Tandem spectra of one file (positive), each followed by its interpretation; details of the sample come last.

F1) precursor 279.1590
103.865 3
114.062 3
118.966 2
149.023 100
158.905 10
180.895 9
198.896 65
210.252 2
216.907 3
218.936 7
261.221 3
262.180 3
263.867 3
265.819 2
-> Ion formula probably C16H23O4+. Retention time: 2.2 min.
Peaks:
- 149.023 C8H5O3+

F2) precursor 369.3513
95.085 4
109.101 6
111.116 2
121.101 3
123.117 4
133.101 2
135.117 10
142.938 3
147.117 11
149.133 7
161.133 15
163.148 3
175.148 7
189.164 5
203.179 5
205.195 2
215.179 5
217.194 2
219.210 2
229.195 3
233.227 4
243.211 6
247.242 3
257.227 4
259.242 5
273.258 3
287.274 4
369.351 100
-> Ion formula C27H45+; adduct and structure open. Retention time: 2.2 min.
Peaks:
- 95.085 C7H11+
- 109.101 C8H13+
- 111.116 C8H15+
- 121.101 C9H13+
- 123.117 C9H15+
- 133.101 C10H13+
- 135.117 C10H15+
- 147.117 C11H15+
- 149.133 C11H17+
- 161.133 C12H17+
- 163.148 C12H19+
- 175.148 C13H19+
- 189.164 C14H21+
- 203.179 C15H23+
- 205.195 C15H25+
- 215.179 C16H23+
- 217.194 C16H25+
- 219.210 C16H27+
- 229.195 C17H25+
- 233.227 C17H29+
- 243.211 C18H27+
- 247.242 C18H31+
- 257.227 C19H29+
- 259.242 C19H31+
- 273.258 C20H33+ loss of C7H12
- 287.274 C21H35+ loss of C6H10
- 369.351 C27H45+ precursor

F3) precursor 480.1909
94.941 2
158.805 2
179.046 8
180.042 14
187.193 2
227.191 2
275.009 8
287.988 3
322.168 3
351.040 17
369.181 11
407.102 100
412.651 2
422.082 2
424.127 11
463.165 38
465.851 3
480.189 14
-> Unassigned. Retention time: 4.5 min.

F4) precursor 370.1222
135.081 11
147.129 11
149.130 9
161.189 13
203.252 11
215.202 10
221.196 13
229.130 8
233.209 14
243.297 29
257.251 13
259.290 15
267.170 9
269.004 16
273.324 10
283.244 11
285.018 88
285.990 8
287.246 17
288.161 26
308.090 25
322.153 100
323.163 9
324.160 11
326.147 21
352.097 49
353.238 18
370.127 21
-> No confident match or formula. Retention time: 2.7 min.

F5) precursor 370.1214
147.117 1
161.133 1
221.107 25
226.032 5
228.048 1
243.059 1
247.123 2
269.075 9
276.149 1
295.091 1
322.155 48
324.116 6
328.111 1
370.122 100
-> Ion C19H20N3O3S+, likely [M+H]+ of C19H19N3O3S; structure open. Retention time: 2.4 min.
Peaks:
- 221.107 C15H13N2+
- 226.032 C13H8NOS+
- 269.075 C15H13N2OS+
- 322.155 C19H20N3O2+ loss of OS
- 324.116 C18H18N3OS+ loss of CH2O2
- 370.122 C19H20N3O3S+ precursor
Ranked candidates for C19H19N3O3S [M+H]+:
- O=C(O)CN1CCN(C2=Nc3ccccc3S(=O)c3ccccc32)CC1 (in silico) 0.22
- something else 0.78

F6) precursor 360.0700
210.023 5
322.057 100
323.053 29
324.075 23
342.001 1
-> No annotation. Retention time: 5.5 min.

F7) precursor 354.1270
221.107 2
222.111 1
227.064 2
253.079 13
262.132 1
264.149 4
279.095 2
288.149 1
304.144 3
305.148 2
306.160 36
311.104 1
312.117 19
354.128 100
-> Ion C19H20N3O2S+, likely [M+H]+ of C19H19N3O2S; structure open. Retention time: 3.1 min.
Peaks:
- 221.107 C15H13N2+
- 227.064 C13H11N2S+
- 253.079 C15H13N2S+
- 264.149 C17H18N3+ loss of C2H2O2S
- 279.095 C17H15N2S+ loss of C2H5NO2
- 304.144 C19H18N3O+ loss of H2OS
- 306.160 C19H20N3O+ loss of OS
- 312.117 C17H18N3OS+ loss of C2H2O
- 354.128 C19H20N3O2S+ precursor
Ranked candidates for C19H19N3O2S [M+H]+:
- O=C(O)CN1CCN(C2=Nc3ccccc3Sc3ccccc32)CC1 (in silico) 0.22
- something else 0.78

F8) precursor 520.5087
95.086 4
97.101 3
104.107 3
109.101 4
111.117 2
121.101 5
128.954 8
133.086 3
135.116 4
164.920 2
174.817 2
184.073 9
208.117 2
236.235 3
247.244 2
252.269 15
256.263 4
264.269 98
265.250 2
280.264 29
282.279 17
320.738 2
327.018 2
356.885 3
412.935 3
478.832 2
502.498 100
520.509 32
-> Lipid: Cer 18:1;O2/16:0 (C34H67NO3, [M+H-H2O]+). Retention time: 1.5 min.
Peaks:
- 95.086 C7H11+
- 121.101 C9H13+
- 135.116 C10H15+
- 252.269 C17H34N+
- 256.263 C16H34NO+
- 264.269 C18H34N+
- 280.264 C18H34NO+
- 282.279 C18H36NO+
- 502.498 C34H64NO+ loss of H2O
- 520.509 C34H66NO2+ precursor

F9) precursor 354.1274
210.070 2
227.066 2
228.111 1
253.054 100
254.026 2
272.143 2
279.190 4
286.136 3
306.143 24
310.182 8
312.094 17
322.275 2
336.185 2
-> No confident match or formula. Retention time: 2.8 min.

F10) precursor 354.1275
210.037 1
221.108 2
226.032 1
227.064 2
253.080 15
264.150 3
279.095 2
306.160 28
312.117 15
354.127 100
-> Ion C19H20N3O2S+, likely [M+H]+ of C19H19N3O2S; structure open. Retention time: 2.9 min.
Peaks:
- 221.108 C15H13N2+
- 227.064 C13H11N2S+
- 253.080 C15H13N2S+
- 264.150 C17H18N3+ loss of C2H2O2S
- 279.095 C17H15N2S+ loss of C2H5NO2
- 306.160 C19H20N3O+ loss of OS
- 312.117 C17H18N3OS+ loss of C2H2O
- 354.127 C19H20N3O2S+ precursor
Ranked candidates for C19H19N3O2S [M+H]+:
- O=C(O)CN1CCN(C2=Nc3ccccc3Sc3ccccc32)CC1 (in silico) 0.22
- something else 0.78

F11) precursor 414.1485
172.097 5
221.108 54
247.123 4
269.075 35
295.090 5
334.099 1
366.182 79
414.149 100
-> Ion C21H24N3O4S+, likely [M+H]+ of C21H23N3O4S; structure open. Retention time: 2.3 min.
Peaks:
- 172.097 C8H14NO3+
- 221.108 C15H13N2+
- 247.123 C17H15N2+
- 269.075 C15H13N2OS+
- 295.090 C17H15N2OS+
- 366.182 C21H24N3O3+ loss of OS
- 414.149 C21H24N3O4S+ precursor
Ranked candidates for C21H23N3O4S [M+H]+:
- O=C(O)COCCN1CCN(C2=Nc3ccccc3S(=O)c3ccccc32)CC1 (in silico) 0.20
- something else 0.80

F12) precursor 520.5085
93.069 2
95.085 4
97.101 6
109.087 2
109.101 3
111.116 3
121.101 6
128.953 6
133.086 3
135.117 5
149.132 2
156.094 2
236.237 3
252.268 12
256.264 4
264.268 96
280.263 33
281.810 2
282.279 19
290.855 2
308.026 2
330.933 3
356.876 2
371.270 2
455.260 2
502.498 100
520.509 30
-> Cer 18:1;O2/16:0, C34H67NO3, [M+H-H2O]+; ceramide by its class-specific fragments. Retention time: 1.9 min.
Peaks:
- 95.085 C7H11+
- 97.101 C7H13+
- 121.101 C9H13+
- 135.117 C10H15+
- 252.268 C17H34N+
- 264.268 C18H34N+
- 280.263 C18H34NO+
- 282.279 C18H36NO+
- 502.498 C34H64NO+ loss of H2O
- 520.509 C34H66NO2+ precursor

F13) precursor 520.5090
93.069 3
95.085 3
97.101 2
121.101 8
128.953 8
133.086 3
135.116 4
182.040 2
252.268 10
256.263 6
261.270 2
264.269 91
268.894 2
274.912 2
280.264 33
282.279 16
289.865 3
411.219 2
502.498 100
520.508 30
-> [M+H-H2O]+ of Cer 18:1;O2/16:0, C34H67NO3 (rule-based lipid annotation). Retention time: 1.3 min.
Peaks:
- 121.101 C9H13+
- 135.116 C10H15+
- 252.268 C17H34N+
- 256.263 C16H34NO+
- 264.269 C18H34N+
- 280.264 C18H34NO+
- 282.279 C18H36NO+
- 502.498 C34H64NO+ loss of H2O
- 520.508 C34H66NO2+ precursor

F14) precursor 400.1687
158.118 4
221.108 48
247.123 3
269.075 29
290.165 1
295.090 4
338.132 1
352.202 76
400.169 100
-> Level 2: Quetiapine Sulfoxide | C21H25N3O3S | [M+H]+ | O=S1c2ccccc2N=C(N2CCN(CCOCCO)CC2)c2ccccc21. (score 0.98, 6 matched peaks). Retention time: 2.9 min.
Peaks:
- 158.118 C8H16NO2+
- 221.108 C15H13N2+
- 247.123 C17H15N2+
- 269.075 C15H13N2OS+
- 295.090 C17H15N2OS+
- 352.202 C21H26N3O2+ loss of OS
- 400.169 C21H26N3O3S+ precursor

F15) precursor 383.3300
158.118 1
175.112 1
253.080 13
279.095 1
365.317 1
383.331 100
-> No confident match or formula. Retention time: 4.0 min.

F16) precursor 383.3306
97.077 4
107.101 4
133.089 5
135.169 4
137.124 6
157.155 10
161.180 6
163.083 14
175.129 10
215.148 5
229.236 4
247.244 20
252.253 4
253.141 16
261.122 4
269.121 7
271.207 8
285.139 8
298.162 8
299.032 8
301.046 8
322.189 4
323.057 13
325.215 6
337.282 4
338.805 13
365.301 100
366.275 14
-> Unknown. Retention time: 0.7 min.

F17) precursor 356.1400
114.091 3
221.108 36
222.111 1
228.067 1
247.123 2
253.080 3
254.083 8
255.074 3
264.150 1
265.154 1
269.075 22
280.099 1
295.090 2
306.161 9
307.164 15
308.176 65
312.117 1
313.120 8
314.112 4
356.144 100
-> Ion C19H22N3O2S+, likely [M+H]+ of C19H21N3O2S; structure open. Retention time: 2.9 min.
Peaks:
- 221.108 C15H13N2+
- 253.080 C15H13N2S+
- 269.075 C15H13N2OS+ loss of C4H9NO
- 306.161 C19H20N3O+ loss of H2OS
- 308.176 C19H22N3O+ loss of OS
- 356.144 C19H22N3O2S+ precursor
Ranked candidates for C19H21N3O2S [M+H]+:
- O=S1c2ccccc2N=C(N2CCN(CCO)CC2)c2ccccc21 (in silico) 0.22
- something else 0.78

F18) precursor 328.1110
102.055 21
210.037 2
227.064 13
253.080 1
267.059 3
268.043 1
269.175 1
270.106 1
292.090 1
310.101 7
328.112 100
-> C17H18N3O2S+ fits the precursor and fragments; [M+H]+ of C17H17N3O2S. Structure not assigned. Retention time: 3.2 min.
Peaks:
- 102.055 C4H8NO2+
- 210.037 C13H8NS+
- 227.064 C13H11N2S+
- 253.080 C15H13N2S+ loss of C2H5NO2
- 267.059 C15H11N2OS+ loss of C2H7NO
- 268.043 C15H10NO2S+ loss of C2H8N2
- 270.106 C15H16N3S+ loss of C2H2O2
- 310.101 C17H16N3OS+ loss of H2O
- 328.112 C17H18N3O2S+ precursor

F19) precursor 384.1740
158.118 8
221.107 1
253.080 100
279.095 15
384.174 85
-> Best structure, with high confidence: Quetiapine, OCCOCCN1CCN(C2=Nc3ccccc3Sc3ccccc32)CC1 (C21H25N3O2S, [M+H]+). Retention time: 3.9 min.
Peaks:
- 158.118 C8H16NO2+
- 253.080 C15H13N2S+
- 279.095 C17H15N2S+
- 384.174 C21H26N3O2S+ precursor
Ranked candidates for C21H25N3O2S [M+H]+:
- Quetiapine, OCCOCCN1CCN(C2=Nc3ccccc3Sc3ccccc32)CC1 0.93
- something else 0.07

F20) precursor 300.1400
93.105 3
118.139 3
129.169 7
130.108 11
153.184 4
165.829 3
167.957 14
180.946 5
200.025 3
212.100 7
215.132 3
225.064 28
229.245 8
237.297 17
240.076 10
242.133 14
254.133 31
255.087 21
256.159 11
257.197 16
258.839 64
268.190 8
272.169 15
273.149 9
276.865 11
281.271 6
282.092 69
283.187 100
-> Not annotated. Retention time: 2.2 min.

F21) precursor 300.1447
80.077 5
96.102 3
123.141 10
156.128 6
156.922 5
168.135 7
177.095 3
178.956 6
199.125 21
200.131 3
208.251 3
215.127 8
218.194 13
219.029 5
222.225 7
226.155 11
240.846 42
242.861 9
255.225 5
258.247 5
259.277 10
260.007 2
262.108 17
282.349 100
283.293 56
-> Unassigned. Retention time: 1.6 min.

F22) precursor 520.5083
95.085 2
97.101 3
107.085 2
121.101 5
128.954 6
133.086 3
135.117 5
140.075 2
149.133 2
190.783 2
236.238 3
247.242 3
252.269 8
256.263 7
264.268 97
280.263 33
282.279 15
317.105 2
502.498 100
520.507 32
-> Lipid: Cer 18:1;O2/16:0 (C34H67NO3, [M+H-H2O]+). Retention time: 0.2 min.
Peaks:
- 121.101 C9H13+
- 135.117 C10H15+
- 252.269 C17H34N+
- 256.263 C16H34NO+
- 264.268 C18H34N+
- 280.263 C18H34NO+
- 282.279 C18H36NO+
- 502.498 C34H64NO+ loss of H2O
- 520.507 C34H66NO2+ precursor

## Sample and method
Species: Homo sapiens
Acquired on: LTQ Velos ETD
Method: LC-MS/MS lipidomics, positive mode
Clinical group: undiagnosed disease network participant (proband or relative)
Material: blood plasma
Study: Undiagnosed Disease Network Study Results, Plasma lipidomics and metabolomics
